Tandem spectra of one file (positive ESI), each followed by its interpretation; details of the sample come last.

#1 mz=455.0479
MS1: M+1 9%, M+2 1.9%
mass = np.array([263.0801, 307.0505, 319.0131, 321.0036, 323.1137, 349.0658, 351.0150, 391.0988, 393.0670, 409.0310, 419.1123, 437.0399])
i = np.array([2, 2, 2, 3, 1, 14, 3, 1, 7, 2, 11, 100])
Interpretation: Formula only (level 4): C15H9F3N8O4S, [M+H]+. Observed at 888 s. Collision energy 35.
Annotated peaks: 437.0399 C15H8F3N8O3S+; 393.0670 C14H8F3N8O3+; 349.0658 C14H8F3N6O2+

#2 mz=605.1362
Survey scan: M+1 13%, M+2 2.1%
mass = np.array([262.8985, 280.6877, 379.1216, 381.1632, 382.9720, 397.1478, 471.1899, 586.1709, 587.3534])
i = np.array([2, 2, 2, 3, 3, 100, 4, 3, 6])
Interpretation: Formula C17H30N6O14P2 ([M+H]+), rings plus double bonds: 7. No structure assigned. Observed at 1081 s. Collision energy 35.

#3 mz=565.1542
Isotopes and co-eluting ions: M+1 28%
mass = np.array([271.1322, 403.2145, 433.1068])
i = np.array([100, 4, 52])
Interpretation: Ion formula C26H29O14+; adduct and structure open. Class: Flavonoids. Observed at 2708 s. Collision energy 35.
Annotated peaks: 271.1322 C17H19O3+

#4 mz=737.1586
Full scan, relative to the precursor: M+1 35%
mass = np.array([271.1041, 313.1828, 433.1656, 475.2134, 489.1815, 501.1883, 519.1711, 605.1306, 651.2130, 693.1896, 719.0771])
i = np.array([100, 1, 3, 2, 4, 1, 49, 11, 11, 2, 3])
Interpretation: Level 4: C21H43N2O20P2S+. Observed at 2965 s. Collision energy 35.

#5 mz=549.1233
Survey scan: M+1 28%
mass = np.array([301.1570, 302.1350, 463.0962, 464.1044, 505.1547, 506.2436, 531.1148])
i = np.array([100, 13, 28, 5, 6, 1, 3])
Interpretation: Ion C28H18FN8O2S+; neutral C28H17FN8O2S, RDBE 24; structure open. Observed at 3046 s. Collision energy 35.
Annotated peaks: 505.1547 C27H18FN8O2+; 463.0962 C25H15N6O2S+

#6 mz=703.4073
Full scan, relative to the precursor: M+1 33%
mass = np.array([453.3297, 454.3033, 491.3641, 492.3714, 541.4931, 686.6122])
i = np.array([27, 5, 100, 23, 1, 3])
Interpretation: Formula C46H52F2N2O2 ([M+H]+), rings plus double bonds: 21. No structure assigned. Observed at 5672 s. Collision energy 35.
Annotated peaks: 492.3714 C32H48N2O2+•; 491.3641 C32H47N2O2+

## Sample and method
Listed for the study as a whole: Petroselinum crispum, blank sample
Acquired on: LTQ-FT (Thermo Fisher Scientific)
This injection: organism: Petroselinum crispum; tissue: shoot; treatment: cultivation shelf grown; cultivar: Paramount
Dataset: LC-MS analysis of parsley
Repository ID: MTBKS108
